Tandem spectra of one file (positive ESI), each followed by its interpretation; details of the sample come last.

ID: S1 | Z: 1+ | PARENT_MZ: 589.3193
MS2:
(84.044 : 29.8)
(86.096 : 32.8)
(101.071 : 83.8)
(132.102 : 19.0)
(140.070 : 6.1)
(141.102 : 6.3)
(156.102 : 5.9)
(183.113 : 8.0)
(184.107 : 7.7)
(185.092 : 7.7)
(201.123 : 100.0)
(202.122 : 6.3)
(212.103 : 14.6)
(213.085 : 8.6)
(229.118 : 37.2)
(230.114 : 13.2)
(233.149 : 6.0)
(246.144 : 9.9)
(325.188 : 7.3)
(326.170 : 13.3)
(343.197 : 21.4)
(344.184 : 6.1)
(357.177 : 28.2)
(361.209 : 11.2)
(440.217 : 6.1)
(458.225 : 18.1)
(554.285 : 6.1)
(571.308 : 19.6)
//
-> Ion C25H45N6O10+, likely [M+H]+ of C25H44N6O10; structure open. (p = 1.00). RT = 7.5 min.
Annotated peaks: 84.044 = C4H6NO+; 86.096 = C5H12N+; 101.071 = C4H9N2O+; 132.102 = C6H14NO2+; 140.070 = C7H10NO2+; 141.102 = C7H13N2O+; 156.102 = C8H14NO2+; 183.113 = C9H15N2O2+; 184.107 = C8H14N3O2+; 185.092 = C8H13N2O3+; 201.123 = C9H17N2O3+; 202.122 = C13H16NO+; 212.103 = C9H14N3O3+; 229.118 = C10H17N2O4+; 230.114 = C9H16N3O4+; 233.149 = C10H21N2O4+; 246.144 = C10H20N3O4+; 326.170 = C15H24N3O5+; 343.197 = C15H27N4O5+; 357.177 = C15H25N4O6+; 440.217 = C24H30N3O5+; 571.308 = C25H43N6O9+ loss of H2O

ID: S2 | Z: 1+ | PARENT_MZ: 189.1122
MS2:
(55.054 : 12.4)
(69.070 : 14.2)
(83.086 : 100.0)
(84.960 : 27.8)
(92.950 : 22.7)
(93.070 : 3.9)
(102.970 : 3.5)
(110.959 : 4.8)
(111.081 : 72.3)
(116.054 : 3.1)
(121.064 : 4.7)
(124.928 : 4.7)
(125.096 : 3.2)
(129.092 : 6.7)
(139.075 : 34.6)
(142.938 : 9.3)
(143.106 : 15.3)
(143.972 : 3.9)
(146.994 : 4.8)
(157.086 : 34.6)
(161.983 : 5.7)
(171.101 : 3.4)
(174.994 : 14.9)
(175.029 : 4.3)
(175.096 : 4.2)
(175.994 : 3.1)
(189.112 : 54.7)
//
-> Ion formula C9H17O4+; adduct and structure open. May be an in-source fragment. (p = 1.00). RT = 7.6 min.
Annotated peaks: 55.054 = C4H7+; 69.070 = C5H9+; 83.086 = C6H11+; 111.081 = C7H11O+ loss of C2H6O3; 121.064 = C8H9O+ loss of CH8O3; 129.092 = C7H13O2+ loss of C2H4O2; 139.075 = C8H11O2+ loss of CH6O2; 143.106 = C8H15O2+ loss of CH2O2; 157.086 = C8H13O3+ loss of CH4O; 175.096 = C8H15O4+ loss of CH2; 189.112 = precursor

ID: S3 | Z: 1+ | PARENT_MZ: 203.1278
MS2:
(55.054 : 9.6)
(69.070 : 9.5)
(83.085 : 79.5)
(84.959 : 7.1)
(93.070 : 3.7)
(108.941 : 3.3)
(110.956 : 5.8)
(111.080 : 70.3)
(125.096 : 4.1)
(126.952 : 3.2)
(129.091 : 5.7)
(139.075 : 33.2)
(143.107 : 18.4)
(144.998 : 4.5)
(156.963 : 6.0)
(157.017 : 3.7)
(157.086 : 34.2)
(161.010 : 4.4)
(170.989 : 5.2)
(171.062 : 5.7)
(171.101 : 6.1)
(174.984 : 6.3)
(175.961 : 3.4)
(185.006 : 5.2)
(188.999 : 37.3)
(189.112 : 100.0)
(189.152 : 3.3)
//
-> Ion C10H19O4+, likely [M+H]+ of C10H18O4; structure open. (p = 0.98). RT = 7.6 min.
Annotated peaks: 55.054 = C4H7+; 69.070 = C5H9+; 83.085 = C6H11+; 111.080 = C7H11O+ loss of C3H8O3; 125.096 = C8H13O+ loss of C2H6O3; 129.091 = C7H13O2+ loss of C3H6O2; 139.075 = C8H11O2+ loss of C2H8O2; 143.107 = C8H15O2+ loss of C2H4O2; 157.086 = C8H13O3+ loss of C2H6O; 171.101 = C9H15O3+ loss of CH4O; 189.112 = C9H17O4+ loss of CH2

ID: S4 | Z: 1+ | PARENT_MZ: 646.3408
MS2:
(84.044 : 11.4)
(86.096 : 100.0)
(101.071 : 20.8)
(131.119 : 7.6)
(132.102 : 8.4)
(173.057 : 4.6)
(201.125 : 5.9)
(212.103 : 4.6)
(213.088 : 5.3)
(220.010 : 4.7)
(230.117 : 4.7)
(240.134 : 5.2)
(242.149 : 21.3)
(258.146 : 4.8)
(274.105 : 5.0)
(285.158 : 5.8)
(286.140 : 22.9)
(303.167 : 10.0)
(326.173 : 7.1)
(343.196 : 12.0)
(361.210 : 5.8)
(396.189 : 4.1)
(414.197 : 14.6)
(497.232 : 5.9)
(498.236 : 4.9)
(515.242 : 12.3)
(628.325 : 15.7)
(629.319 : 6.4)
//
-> Ion C27H48N7O11+, likely [M+H]+ of C27H47N7O11; structure open. (p = 0.99). RT = 7.3 min.
Annotated peaks: 84.044 = C4H6NO+; 86.096 = C5H12N+; 101.071 = C4H9N2O+; 131.119 = C6H15N2O+; 132.102 = C6H14NO2+; 173.057 = C7H5N6+; 212.103 = C9H14N3O3+; 213.088 = C10H9N6+; 230.117 = C14H16NO2+; 240.134 = C11H18N3O3+; 258.146 = C12H16N7+; 274.105 = C11H12N7O2+; 326.173 = C16H20N7O+; 343.196 = C14H31O9+; 498.236 = C25H32N5O6+

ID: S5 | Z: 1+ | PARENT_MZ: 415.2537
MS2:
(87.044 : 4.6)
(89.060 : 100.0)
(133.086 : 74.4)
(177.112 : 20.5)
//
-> Putatively Nonaethylene glycol (C18H38O10, [M+H]+): OCCOCCOCCOCCOCCOCCOCCOCCOCCO. RT = 7.4 min.
Annotated peaks: 87.044 = C4H7O2+; 89.060 = C4H9O2+ (piece *CCOCCO); 133.086 = C6H13O3+ (piece *CCOCCOCCO); 177.112 = C8H17O4+ (piece *CCOCCOCCOCCO)

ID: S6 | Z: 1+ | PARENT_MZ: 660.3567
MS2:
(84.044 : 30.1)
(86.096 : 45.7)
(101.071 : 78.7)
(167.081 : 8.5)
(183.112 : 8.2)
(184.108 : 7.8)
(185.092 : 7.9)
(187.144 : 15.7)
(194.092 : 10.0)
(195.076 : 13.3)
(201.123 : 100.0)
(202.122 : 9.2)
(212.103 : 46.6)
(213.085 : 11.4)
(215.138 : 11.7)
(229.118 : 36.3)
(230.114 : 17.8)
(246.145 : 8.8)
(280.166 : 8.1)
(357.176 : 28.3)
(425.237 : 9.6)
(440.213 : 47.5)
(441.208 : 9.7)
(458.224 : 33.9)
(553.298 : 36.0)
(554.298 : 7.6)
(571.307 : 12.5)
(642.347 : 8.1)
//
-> Ion C28H50N7O11+, likely [M+H]+ of C28H49N7O11; structure open. (p = 1.00). RT = 7.5 min.
Annotated peaks: 84.044 = C4H6NO+; 86.096 = C5H12N+; 101.071 = C4H9N2O+; 167.081 = C8H11N2O2+; 183.112 = C9H15N2O2+; 184.108 = C8H14N3O2+; 185.092 = C8H13N2O3+; 187.144 = C9H19N2O2+; 194.092 = C9H12N3O2+; 195.076 = C9H11N2O3+; 201.123 = C9H17N2O3+; 212.103 = C9H14N3O3+; 215.138 = C10H19N2O3+; 229.118 = C10H17N2O4+; 280.166 = C14H22N3O3+; 425.237 = C19H37O10+; 458.224 = C19H32N5O8+; 553.298 = C25H41N6O8+; 571.307 = C25H43N6O9+ loss of C3H7NO2; 642.347 = C28H48N7O10+ loss of H2O

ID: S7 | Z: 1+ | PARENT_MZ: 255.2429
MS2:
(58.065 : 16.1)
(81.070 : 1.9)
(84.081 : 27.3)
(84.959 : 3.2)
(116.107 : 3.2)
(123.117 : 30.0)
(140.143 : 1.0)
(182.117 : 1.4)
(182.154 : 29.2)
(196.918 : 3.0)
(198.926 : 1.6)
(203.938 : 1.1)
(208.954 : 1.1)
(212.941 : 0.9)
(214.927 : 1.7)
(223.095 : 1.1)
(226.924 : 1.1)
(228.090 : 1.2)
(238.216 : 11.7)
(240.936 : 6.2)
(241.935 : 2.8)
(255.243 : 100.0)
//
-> Ion C15H31N2O+, likely [M+H]+ of C15H30N2O; structure open. (p = 0.97). RT = 7.7 min.
Annotated peaks: 58.065 = C3H8N+; 81.070 = C6H9+; 84.081 = C5H10N+; 116.107 = C6H14NO+; 123.117 = C9H15+; 182.154 = C11H20NO+ loss of C4H11N; 238.216 = C15H28NO+ loss of NH3; 255.243 = precursor
Chance of each structure for C15H30N2O [M+H]+: N-(2,2,6,6-tetramethylpiperidin-4-yl)hexanamide, CCCCCC(=O)NC1CC(C)(C)NC(C)(C)C1 0.08; CC(C)(C)CC(=O)NC1CC(C)(C)NC(C)(C)C1 0.04; 2-ethyl-N-(2,2,6,6-tetramethylpiperidin-4-yl)butanamide, CCC(CC)C(=O)NC1CC(C)(C)NC(C)(C)C1 0.03; something else 0.85

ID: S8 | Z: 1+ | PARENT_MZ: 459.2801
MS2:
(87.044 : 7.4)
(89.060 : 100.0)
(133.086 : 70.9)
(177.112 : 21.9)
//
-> Tentative: decaethylene glycol (C20H42O11, [M+H]+), OCCOCCOCCOCCOCCOCCOCCOCCOCCOCCO, or a close isomer. RT = 7.7 min.
Annotated peaks: 87.044 = C4H7O2+; 89.060 = C4H9O2+; 133.086 = C6H13O3+; 177.112 = C8H17O4+

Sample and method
Species: Mus musculus
Acquired on: Q Exactive HF
This injection: material: pancreatic islets
Dataset: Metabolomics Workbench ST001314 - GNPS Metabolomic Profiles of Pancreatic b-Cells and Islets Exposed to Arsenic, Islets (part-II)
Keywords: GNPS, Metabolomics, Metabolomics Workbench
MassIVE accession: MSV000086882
